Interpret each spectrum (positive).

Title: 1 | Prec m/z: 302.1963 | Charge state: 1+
{"mz": 107.0855, "i": 93} (C8H11+)
{"mz": 119.0857, "i": 206} (C9H11+)
{"mz": 121.1013, "i": 95} (C9H13+)
{"mz": 123.0804, "i": 84} (C8H11O+)
{"mz": 135.1169, "i": 131} (C10H15+)
{"mz": 147.0806, "i": 175} (C10H11O+)
{"mz": 153.0546, "i": 94} (C8H9O3+)
{"mz": 163.1119, "i": 192} (C11H15O+)
{"mz": 165.0912, "i": 310} (C10H13O2+)
{"mz": 167.1068, "i": 96} (C10H15O2+)
{"mz": 181.1224, "i": 404} (C11H17O2+)
{"mz": 191.1068, "i": 150} (C12H15O2+)
{"mz": 193.0861, "i": 219}
{"mz": 203.1434, "i": 138} (C14H19O+ (loss of CH9NO4))
{"mz": 209.1174, "i": 869} (C12H17O3+ (loss of C3H11NO2))
{"mz": 211.0966, "i": 222}
{"mz": 221.1538, "i": 218} (C14H21O2+ (loss of CH7NO3))
{"mz": 227.1280, "i": 517} (C12H19O4+ (loss of C3H9NO))
{"mz": 229.1070, "i": 103} (C11H17O5+ (loss of C4H11N))
{"mz": 231.1382, "i": 305} (C15H19O2+ (loss of H9NO3))
{"mz": 249.1488, "i": 590} (C15H21O3+ (loss of 2 H2O + NH3))
{"mz": 267.1594, "i": 1000} (C15H23O4+ (loss of H2O + NH3))
END
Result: Ion C15H28NO5+, likely [M+NH4]+ of C15H24O5; structure open. It comes off at 321 s.

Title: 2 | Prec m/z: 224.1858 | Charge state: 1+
{"mz": 83.0858, "i": 49} (C6H11+)
{"mz": 89.0598, "i": 1000} (C4H9O2+ (*CCOCCO))
{"mz": 101.0962, "i": 126} (C6H13O+ (*CCOCCCC))
{"mz": 107.0704, "i": 39}
{"mz": 133.0860, "i": 348}
{"mz": 145.1225, "i": 157} (C8H17O2+ (*CCOCCOCCCC))
{"mz": 151.0967, "i": 398} (C6H15O4+ (*OCCOCCOCCO))
{"mz": 207.1593, "i": 407} (C10H23O4+ (loss of NH3))
END
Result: [M+NH4]+ of C10H22O4: Triethylene glycol monobutyl ether, CCCCOCCOCCOCCO. Likely class: Organooxygen compounds. It comes off at 323 s.
Structure candidates for C10H22O4 [M+NH4]+, most likely first: Triethylene glycol monobutyl ether, CCCCOCCOCCOCCO (0.96) | something else (0.04)

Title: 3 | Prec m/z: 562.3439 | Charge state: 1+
{"mz": 81.0701, "i": 117} (C6H9+)
{"mz": 85.0649, "i": 33}
{"mz": 87.0442, "i": 225} (C4H7O2+)
{"mz": 89.0599, "i": 1000} (C4H9O2+)
{"mz": 99.0806, "i": 375} (C6H11O+)
{"mz": 103.0391, "i": 750} (C4H7O3+)
{"mz": 103.0755, "i": 52} (C5H11O2+)
{"mz": 107.0704, "i": 44} (C4H11O3+)
{"mz": 131.0703, "i": 72} (C6H11O3+)
{"mz": 133.0861, "i": 694} (C6H13O3+)
{"mz": 143.1070, "i": 128} (C8H15O2+)
{"mz": 147.0655, "i": 78} (C6H11O4+)
{"mz": 175.0970, "i": 33}
{"mz": 177.1124, "i": 185} (C8H17O4+)
{"mz": 187.1330, "i": 72} (C10H19O3+)
{"mz": 191.0907, "i": 36}
{"mz": 195.1228, "i": 39}
{"mz": 231.1591, "i": 37}
{"mz": 239.1487, "i": 37}
{"mz": 283.1761, "i": 48} (C12H27O7+)
{"mz": 527.3036, "i": 55}
{"mz": 545.3172, "i": 193} (C24H49O13+ (loss of NH3))
END
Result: Ion C24H52NO13+, likely [M+NH4]+ of C24H48O13; structure open. It comes off at 325 s.

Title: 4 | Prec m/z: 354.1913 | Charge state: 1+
{"mz": 85.0649, "i": 141} (C5H9O+)
{"mz": 173.0962, "i": 110} (C12H13O+)
{"mz": 175.1117, "i": 102} (C12H15O+)
{"mz": 213.1275, "i": 106} (C15H17O+)
{"mz": 231.1382, "i": 102} (C15H19O2+)
{"mz": 241.1228, "i": 76} (C16H17O2+)
{"mz": 255.1381, "i": 189} (C17H19O2+ (loss of CH9NO4))
{"mz": 259.1333, "i": 155} (C16H19O3+ (loss of C2H9NO3))
{"mz": 273.1131, "i": 92} (C16H17O4+ (loss of C2H11NO2))
{"mz": 273.1488, "i": 237} (C17H21O3+ (loss of CH7NO3))
{"mz": 275.1642, "i": 180} (C17H23O3+ (loss of CH5NO3))
{"mz": 277.1441, "i": 74} (C16H21O4+ (loss of C2H7NO2))
{"mz": 283.1330, "i": 118} (C18H19O3+ (loss of H9NO3))
{"mz": 291.1228, "i": 104} (C16H19O5+ (loss of C2H9NO))
{"mz": 291.1593, "i": 134} (C17H23O4+ (loss of CH5NO2))
{"mz": 301.1080, "i": 74}
{"mz": 301.1440, "i": 340} (C18H21O4+ (loss of 2 H2O + NH3))
{"mz": 319.1178, "i": 184}
{"mz": 319.1544, "i": 466} (C18H23O5+ (loss of H2O + NH3))
{"mz": 337.1283, "i": 202}
{"mz": 337.1647, "i": 1000} (C18H25O6+ (loss of NH3))
{"mz": 354.1953, "i": 171} (precursor)
END
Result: Ion C18H28NO6+, likely [M+NH4]+ of C18H24O6; structure open. It comes off at 326 s.

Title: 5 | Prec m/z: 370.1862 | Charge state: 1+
{"mz": 171.1167, "i": 129} (C13H15+)
{"mz": 201.1274, "i": 134} (C14H17O+)
{"mz": 229.1223, "i": 177} (C15H17O2+)
{"mz": 243.1380, "i": 217} (C16H19O2+)
{"mz": 245.1539, "i": 131} (C16H21O2+)
{"mz": 247.1335, "i": 160} (C15H19O3+)
{"mz": 261.1486, "i": 168} (C16H21O3+)
{"mz": 271.1333, "i": 278} (C17H19O3+ (loss of CH9NO4))
{"mz": 275.1281, "i": 190} (C16H19O4+ (loss of C2H9NO3))
{"mz": 289.1437, "i": 539} (C17H21O4+ (loss of CH7NO3))
{"mz": 293.1390, "i": 175} (C16H21O5+ (loss of C2H7NO2))
{"mz": 299.1281, "i": 157} (C18H19O4+ (loss of H9NO3))
{"mz": 307.1180, "i": 165} (C16H19O6+ (loss of C2H9NO))
{"mz": 307.1542, "i": 424} (C17H23O5+ (loss of CH5NO2))
{"mz": 317.1386, "i": 579} (C18H21O5+ (loss of 2 H2O + NH3))
{"mz": 317.1754, "i": 190}
{"mz": 335.1127, "i": 260}
{"mz": 335.1490, "i": 1000} (C18H23O6+ (loss of H2O + NH3))
{"mz": 335.1861, "i": 233}
{"mz": 353.1216, "i": 177}
{"mz": 353.1596, "i": 678} (C18H25O7+ (loss of NH3))
{"mz": 370.1894, "i": 197} (precursor)
END
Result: Ion C18H28NO7+, likely [M+NH4]+ of C18H24O7; structure open. It comes off at 326 s.

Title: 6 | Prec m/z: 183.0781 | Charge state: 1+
{"mz": 98.9842, "i": 1000} (H4O4P+ (loss of C6H12))
{"mz": 123.0804, "i": 33}
{"mz": 127.0155, "i": 369} (C2H8O4P+ (loss of C4H8))
{"mz": 155.0468, "i": 119} (C4H12O4P+ (loss of C2H4))
END
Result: [M+H]+ of C6H15O4P: Triethyl phosphate, CCOP(=O)(OCC)OCC. It comes off at 327 s.
Structure candidates for C6H15O4P [M+H]+, most likely first: Triethyl phosphate, CCOP(=O)(OCC)OCC (0.98) | something else (0.02)

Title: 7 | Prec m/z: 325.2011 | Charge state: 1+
{"mz": 107.0856, "i": 782} (C8H11+)
{"mz": 109.1012, "i": 393} (C8H13+)
{"mz": 119.0857, "i": 326} (C9H11+)
{"mz": 121.1012, "i": 600} (C9H13+)
{"mz": 133.1012, "i": 424} (C10H13+)
{"mz": 135.0806, "i": 479} (C9H11O+)
{"mz": 145.1012, "i": 354} (C11H13+)
{"mz": 149.0963, "i": 970} (C10H13O+)
{"mz": 159.1170, "i": 797} (C12H15+)
{"mz": 165.0913, "i": 344} (C10H13O2+)
{"mz": 179.1066, "i": 721} (C11H15O2+)
{"mz": 187.1118, "i": 683}
{"mz": 205.1225, "i": 1000} (C13H17O2+)
{"mz": 217.1588, "i": 982} (C15H21O+)
{"mz": 233.1173, "i": 648}
{"mz": 235.1692, "i": 498} (C15H23O2+ (loss of C3H6O3))
{"mz": 243.1747, "i": 512} (C17H23O+ (loss of CH6O4))
{"mz": 245.1538, "i": 679} (C16H21O2+ (loss of C2H8O3))
{"mz": 261.1857, "i": 374} (C17H25O2+ (loss of CH2O2 + H2O))
{"mz": 263.1644, "i": 476} (C16H23O3+ (loss of C2H6O2))
{"mz": 271.1697, "i": 624} (C18H23O2+ (loss of 3 H2O))
{"mz": 289.1801, "i": 710} (C18H25O3+ (loss of 2 H2O))
END
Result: Ion formula C18H29O5+; adduct and structure open. It comes off at 327 s.

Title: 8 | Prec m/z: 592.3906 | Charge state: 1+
{"mz": 81.0701, "i": 118} (C6H9+)
{"mz": 83.0857, "i": 24}
{"mz": 87.0442, "i": 169} (C4H7O2+)
{"mz": 89.0598, "i": 1000} (C4H9O2+)
{"mz": 99.0805, "i": 270} (C6H11O+)
{"mz": 107.0704, "i": 24}
{"mz": 113.0961, "i": 30}
{"mz": 131.0704, "i": 43} (C6H11O3+)
{"mz": 133.0860, "i": 778} (C6H13O3+)
{"mz": 143.1068, "i": 168} (C8H15O2+)
{"mz": 151.0968, "i": 33}
{"mz": 177.1123, "i": 168} (C8H17O4+)
{"mz": 187.1330, "i": 96} (C10H19O3+)
{"mz": 195.1226, "i": 42} (C8H19O5+)
{"mz": 221.1387, "i": 24}
{"mz": 231.1594, "i": 51} (C12H23O4+)
{"mz": 239.1491, "i": 47} (C10H23O6+)
{"mz": 275.1862, "i": 22}
{"mz": 283.1748, "i": 35}
{"mz": 337.2234, "i": 21}
{"mz": 575.3643, "i": 150} (C26H55O13+ (loss of NH3))
END
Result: Ion C26H58NO13+, likely [M+NH4]+ of C26H54O13; structure open. Likely class: Organooxygen compounds. It comes off at 328 s.

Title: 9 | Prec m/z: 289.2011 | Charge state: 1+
{"mz": 81.0701, "i": 74} (C6H9+)
{"mz": 83.0857, "i": 122} (C6H11+)
{"mz": 93.0700, "i": 72} (C7H9+)
{"mz": 95.0856, "i": 83} (C7H11+)
{"mz": 107.0856, "i": 730} (C8H11+)
{"mz": 109.1013, "i": 90} (C8H13+)
{"mz": 121.1013, "i": 173} (C9H13+)
{"mz": 123.1169, "i": 954} (C9H15+)
{"mz": 125.0962, "i": 575} (C8H13O+)
{"mz": 139.0754, "i": 114} (C8H11O2+)
{"mz": 149.1327, "i": 66} (C11H17+)
{"mz": 151.1119, "i": 301} (C10H15O+)
{"mz": 153.0912, "i": 1000} (C9H13O2+)
{"mz": 163.1483, "i": 317} (C12H19+)
{"mz": 169.1225, "i": 970} (C10H17O2+)
{"mz": 171.1017, "i": 735} (C9H15O3+)
{"mz": 179.1068, "i": 59}
{"mz": 191.1431, "i": 83} (C13H19O+ (loss of C2H10O4))
{"mz": 195.1380, "i": 85} (C12H19O2+ (loss of C3H10O3))
{"mz": 213.1487, "i": 390} (C12H21O3+ (loss of C3H8O2))
{"mz": 215.1280, "i": 531} (C11H19O4+ (loss of C4H10O))
{"mz": 253.1800, "i": 208} (C15H25O3+ (loss of 2 H2O))
END
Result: Ion C15H29O5+, likely [M+H]+ of C15H28O5; structure open. It comes off at 328 s.

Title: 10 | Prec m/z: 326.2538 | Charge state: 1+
{"mz": 99.0806, "i": 43} (C6H11O+)
{"mz": 101.0963, "i": 26}
{"mz": 107.0856, "i": 27}
{"mz": 115.0755, "i": 66} (C6H11O2+)
{"mz": 117.0911, "i": 1000} (C6H13O2+)
{"mz": 149.0965, "i": 21}
{"mz": 175.1330, "i": 319} (C9H19O3+)
{"mz": 193.1435, "i": 79} (C9H21O4+)
{"mz": 206.1259, "i": 24}
{"mz": 218.1622, "i": 27}
{"mz": 233.1750, "i": 50} (C12H25O4+ (loss of C3H11NO2))
{"mz": 245.1180, "i": 28}
{"mz": 246.1577, "i": 21}
{"mz": 251.1849, "i": 36}
{"mz": 263.1282, "i": 33}
{"mz": 273.1466, "i": 22}
{"mz": 290.1833, "i": 23}
{"mz": 291.1231, "i": 56}
{"mz": 291.1592, "i": 35}
{"mz": 309.1336, "i": 82}
{"mz": 309.1699, "i": 26}
{"mz": 309.2274, "i": 461} (C15H33O6+ (loss of NH3))
END
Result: Ion C15H36NO6+, likely [M+NH4]+ of C15H32O6; structure open. Likely class: Organooxygen compounds. It comes off at 331 s.

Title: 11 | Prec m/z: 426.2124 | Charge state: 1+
{"mz": 285.1129, "i": 190}
{"mz": 285.1488, "i": 231} (C18H21O3+)
{"mz": 299.1282, "i": 327} (C18H19O4+)
{"mz": 299.1645, "i": 384} (C19H23O3+)
{"mz": 301.1441, "i": 215} (C18H21O4+)
{"mz": 309.1490, "i": 234} (C20H21O3+)
{"mz": 317.1382, "i": 275} (C18H21O5+)
{"mz": 327.1234, "i": 281} (C19H19O5+ (loss of C2H13NO3))
{"mz": 327.1594, "i": 507} (C20H23O4+ (loss of CH9NO4))
{"mz": 331.1178, "i": 216} (C18H19O6+ (loss of C3H13NO2))
{"mz": 331.1555, "i": 226}
{"mz": 345.1330, "i": 547} (C19H21O6+ (loss of C2H11NO2))
{"mz": 345.1704, "i": 603} (C20H25O5+ (loss of CH7NO3))
{"mz": 355.1547, "i": 331} (C21H23O5+ (loss of H9NO3))
{"mz": 363.1443, "i": 533} (C19H23O7+ (loss of C2H9NO))
{"mz": 363.1810, "i": 349} (C20H27O6+ (loss of CH5NO2))
{"mz": 373.1272, "i": 436}
{"mz": 373.1657, "i": 690} (C21H25O6+ (loss of 2 H2O + NH3))
{"mz": 391.1382, "i": 816}
{"mz": 391.1759, "i": 1000} (C21H27O7+ (loss of H2O + NH3))
{"mz": 409.1403, "i": 598}
{"mz": 409.1879, "i": 464}
END
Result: Ion C21H32NO8+, likely [M+NH4]+ of C21H28O8; structure open. It comes off at 332 s.

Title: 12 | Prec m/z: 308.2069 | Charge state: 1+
{"mz": 83.0493, "i": 41} (C5H7O+)
{"mz": 101.0598, "i": 322} (C5H9O2+)
{"mz": 111.0441, "i": 443} (C6H7O2+)
{"mz": 129.0547, "i": 795} (C6H9O3+)
{"mz": 147.0652, "i": 1000} (C6H11O4+)
{"mz": 201.1122, "i": 82}
END
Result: Ion C14H30NO6+, likely [M+NH4]+ of C14H26O6; structure open. Likely class: Fatty Acyls. It comes off at 332 s.
Structure candidates for C14H26O6 [M+NH4]+, most likely first: AA-BD2 linear, O=C(CCCCC(=O)OCCCCO)OCCCCO (0.08) | bis(1-hydroxybutyl) hexanedioate, CCCC(O)OC(=O)CCCCC(=O)OC(O)CCC (0.05) | something else (0.87)

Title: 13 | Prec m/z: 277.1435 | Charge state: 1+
{"mz": 79.0545, "i": 89} (C6H7+)
{"mz": 81.0701, "i": 99} (C6H9+)
{"mz": 91.0541, "i": 35}
{"mz": 95.0493, "i": 38}
{"mz": 103.0542, "i": 51} (C8H7+)
{"mz": 105.0700, "i": 695} (C8H9+)
{"mz": 107.0856, "i": 63} (C8H11+)
{"mz": 119.0857, "i": 33}
{"mz": 121.0649, "i": 33}
{"mz": 131.0493, "i": 52} (C9H7O+)
{"mz": 133.0649, "i": 1000} (C9H9O+)
{"mz": 135.0806, "i": 714} (C9H11O+)
{"mz": 149.0956, "i": 39}
{"mz": 151.0756, "i": 562} (C9H11O2+)
{"mz": 157.1016, "i": 34}
{"mz": 161.0962, "i": 33}
{"mz": 163.0753, "i": 44} (C10H11O2+)
{"mz": 175.0753, "i": 40} (C11H11O2+)
{"mz": 213.1280, "i": 44} (C15H17O+ (loss of CH2O2 + H2O))
{"mz": 231.1373, "i": 60} (C15H19O2+ (loss of CH2O2))
{"mz": 259.1311, "i": 62}
{"mz": 277.1467, "i": 157} (precursor)
END
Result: Ion formula C16H21O4+; adduct and structure open. It comes off at 332 s.

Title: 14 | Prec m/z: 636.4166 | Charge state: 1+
{"mz": 81.0701, "i": 56} (C6H9+)
{"mz": 87.0442, "i": 153} (C4H7O2+)
{"mz": 89.0598, "i": 1000} (C4H9O2+)
{"mz": 99.0805, "i": 225} (C6H11O+)
{"mz": 113.0961, "i": 36}
{"mz": 131.0703, "i": 49} (C6H11O3+)
{"mz": 133.0860, "i": 749} (C6H13O3+)
{"mz": 143.1068, "i": 67} (C8H15O2+)
{"mz": 175.0968, "i": 25}
{"mz": 177.1123, "i": 186} (C8H17O4+)
{"mz": 187.1329, "i": 33}
{"mz": 195.1228, "i": 31}
{"mz": 221.1385, "i": 33}
{"mz": 231.1594, "i": 26}
{"mz": 239.1491, "i": 62} (C10H23O6+)
{"mz": 283.1753, "i": 54} (C12H27O7+)
{"mz": 327.2016, "i": 24}
{"mz": 619.3904, "i": 164} (C28H59O14+ (loss of NH3))
END
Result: Ion C28H62NO14+, likely [M+NH4]+ of C28H58O14; structure open. It comes off at 333 s.

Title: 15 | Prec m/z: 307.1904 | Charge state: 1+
{"mz": 95.0855, "i": 310} (C7H11+)
{"mz": 97.0650, "i": 353} (C6H9O+)
{"mz": 107.0856, "i": 1000} (C8H11+)
{"mz": 109.1012, "i": 323} (C8H13+)
{"mz": 115.0755, "i": 892} (C6H11O2+)
{"mz": 119.0857, "i": 327} (C9H11+)
{"mz": 121.1012, "i": 623} (C9H13+)
{"mz": 133.1014, "i": 347} (C10H13+)
{"mz": 135.0805, "i": 516} (C9H11O+)
{"mz": 149.0964, "i": 938} (C10H13O+)
{"mz": 159.1171, "i": 736} (C12H15+)
{"mz": 173.1323, "i": 388} (C13H17+)
{"mz": 179.1066, "i": 331} (C11H15O2+)
{"mz": 187.1117, "i": 684} (C13H15O+)
{"mz": 205.1225, "i": 582} (C13H17O2+)
{"mz": 233.1173, "i": 323} (C14H17O3+ (loss of C4H10O))
{"mz": 243.1388, "i": 327} (C16H19O2+ (loss of C2H8O2))
{"mz": 243.1744, "i": 587} (C17H23O+ (loss of CH2O2 + H2O))
{"mz": 261.1847, "i": 529} (C17H25O2+ (loss of CH2O2))
{"mz": 271.1693, "i": 752} (C18H23O2+ (loss of 2 H2O))
{"mz": 289.1436, "i": 443}
{"mz": 289.1795, "i": 653} (C18H25O3+ (loss of H2O))
END
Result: Ion formula C18H27O4+; adduct and structure open. It comes off at 334 s.

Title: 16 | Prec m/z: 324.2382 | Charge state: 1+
{"mz": 75.0444, "i": 22}
{"mz": 87.0805, "i": 25}
{"mz": 97.0649, "i": 220} (C6H9O+)
{"mz": 99.0806, "i": 20}
{"mz": 115.0755, "i": 1000} (C6H11O2+)
{"mz": 117.0911, "i": 197} (C6H13O2+)
{"mz": 173.1179, "i": 47} (C9H17O3+)
{"mz": 175.1331, "i": 48} (C9H19O3+)
{"mz": 243.1382, "i": 21}
{"mz": 261.1124, "i": 21}
{"mz": 261.1481, "i": 24}
{"mz": 271.1333, "i": 25}
{"mz": 289.1441, "i": 58}
{"mz": 289.2020, "i": 27}
{"mz": 307.1185, "i": 43}
{"mz": 307.1548, "i": 65}
END
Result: Ion C15H34NO6+, likely [M+NH4]+ of C15H30O6; structure open. It comes off at 334 s.

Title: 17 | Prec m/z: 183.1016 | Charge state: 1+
{"mz": 81.0701, "i": 53} (C6H9+)
{"mz": 89.0598, "i": 144} (C4H9O2+ (loss of C6H6O))
{"mz": 91.0543, "i": 131} (C7H7+ (loss of C3H8O3))
{"mz": 93.0700, "i": 458} (C7H9+ (loss of C3H6O3))
{"mz": 95.0492, "i": 324} (C6H7O+ (loss of C4H8O2))
{"mz": 95.0856, "i": 88} (C7H11+ (loss of C3H4O3))
{"mz": 97.0649, "i": 160} (C6H9O+ (loss of C4H6O2))
{"mz": 98.9843, "i": 132}
{"mz": 99.0441, "i": 43} (C5H7O2+ (loss of C5H8O))
{"mz": 103.0543, "i": 94} (C8H7+ (loss of C2H8O3))
{"mz": 109.1013, "i": 40}
{"mz": 113.9638, "i": 51}
{"mz": 119.0857, "i": 47} (C9H11+ (loss of CH2O2 + H2O))
{"mz": 121.0649, "i": 1000} (C8H9O+ (loss of C2H6O2))
{"mz": 123.0805, "i": 144} (C8H11O+ (loss of C2H4O2))
{"mz": 125.0598, "i": 54} (C7H9O2+ (loss of C3H6O))
{"mz": 127.0154, "i": 40}
{"mz": 137.0963, "i": 83} (C9H13O+ (loss of CH2O2))
{"mz": 147.0805, "i": 36}
{"mz": 165.0911, "i": 105} (C10H13O2+ (loss of H2O))
{"mz": 165.1277, "i": 43}
{"mz": 183.1004, "i": 57} (precursor)
END
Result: Ion formula C10H15O3+; adduct and structure open. It comes off at 336 s.

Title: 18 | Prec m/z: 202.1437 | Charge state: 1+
{"mz": 79.0545, "i": 74} (C6H7+)
{"mz": 81.0701, "i": 33}
{"mz": 83.0857, "i": 115} (C6H11+)
{"mz": 93.0700, "i": 51} (C7H9+)
{"mz": 97.1013, "i": 338} (C7H13+)
{"mz": 107.0856, "i": 331} (C8H11+ (loss of C2H9NO3))
{"mz": 109.1013, "i": 21}
{"mz": 111.0806, "i": 27}
{"mz": 124.1122, "i": 99} (C8H14N+ (loss of C2H6O3))
{"mz": 125.0962, "i": 485} (C8H13O+ (loss of C2H7NO2))
{"mz": 135.0805, "i": 244} (C9H11O+ (loss of CH9NO2))
{"mz": 142.1228, "i": 134} (C8H16NO+ (loss of C2H4O2))
{"mz": 152.1071, "i": 118} (C9H14NO+ (loss of CH6O2))
{"mz": 153.0911, "i": 196} (C9H13O2+ (loss of CH7NO))
{"mz": 167.1070, "i": 36}
{"mz": 170.1177, "i": 1000} (C9H16NO2+ (loss of CH4O))
{"mz": 171.1016, "i": 40} (C9H15O3+ (loss of CH5N))
{"mz": 185.1177, "i": 24}
END
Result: Ion C10H20NO3+, likely [M+H]+ of C10H19NO3; structure open. Likely class: Fatty Acyls. It comes off at 337 s.
Structure candidates for C10H19NO3 [M+H]+, most likely first: methyl 9-amino-9-oxononanoate, COC(=O)CCCCCCCC(N)=O (0.42) | 10-amino-10-oxodecanoic acid, NC(=O)CCCCCCCCC(=O)O (0.03) | 8-amino-3,6-dimethyl-8-oxooctanoic acid, CC(CCC(C)CC(=O)O)CC(N)=O (0.03) | something else (0.52)

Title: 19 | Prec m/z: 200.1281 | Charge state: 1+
{"mz": 89.0598, "i": 363} (C4H9O2+)
{"mz": 91.0543, "i": 33}
{"mz": 93.0700, "i": 159} (C7H9+)
{"mz": 95.0492, "i": 198} (C6H7O+)
{"mz": 103.0542, "i": 23}
{"mz": 121.0649, "i": 1000} (C8H9O+ (loss of C2H9NO2))
{"mz": 128.9507, "i": 25}
{"mz": 139.0754, "i": 35}
{"mz": 165.0912, "i": 177} (C10H13O2+ (loss of H2O + NH3))
{"mz": 183.1017, "i": 264} (C10H15O3+ (loss of NH3))
END
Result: Ion formula C10H18NO3+; adduct and structure open. It comes off at 337 s.

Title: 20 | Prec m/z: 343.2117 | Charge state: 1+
{"mz": 107.0856, "i": 442} (C8H11+)
{"mz": 139.0754, "i": 571} (C8H11O2+)
{"mz": 149.0963, "i": 513} (C10H13O+)
{"mz": 159.1170, "i": 444} (C12H15+)
{"mz": 165.0912, "i": 414} (C10H13O2+)
{"mz": 179.1068, "i": 852} (C11H15O2+)
{"mz": 187.1119, "i": 399} (C13H15O+)
{"mz": 195.1380, "i": 431} (C12H19O2+)
{"mz": 203.1433, "i": 469}
{"mz": 205.1225, "i": 845}
{"mz": 217.1591, "i": 578} (C15H21O+)
{"mz": 221.1538, "i": 1000} (C14H21O2+)
{"mz": 231.1382, "i": 353} (C15H19O2+)
{"mz": 233.1174, "i": 512}
{"mz": 245.1537, "i": 471} (C16H21O2+ (loss of C2H10O4))
{"mz": 249.1488, "i": 476} (C15H21O3+ (loss of C3H10O3))
{"mz": 251.1279, "i": 891}
{"mz": 261.1852, "i": 461} (C17H25O2+ (loss of CH6O4))
{"mz": 263.1642, "i": 415} (C16H23O3+ (loss of C2H8O3))
{"mz": 267.1595, "i": 462} (C15H23O4+ (loss of C3H8O2))
{"mz": 289.1799, "i": 598} (C18H25O3+ (loss of 3 H2O))
{"mz": 307.1906, "i": 513} (C18H27O4+ (loss of 2 H2O))
END
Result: Ion C18H31O6+, likely [M+H]+ of C18H30O6; structure open. It comes off at 337 s.

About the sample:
Source given for the study: environmental samples
Instrument: Q Exactive
Study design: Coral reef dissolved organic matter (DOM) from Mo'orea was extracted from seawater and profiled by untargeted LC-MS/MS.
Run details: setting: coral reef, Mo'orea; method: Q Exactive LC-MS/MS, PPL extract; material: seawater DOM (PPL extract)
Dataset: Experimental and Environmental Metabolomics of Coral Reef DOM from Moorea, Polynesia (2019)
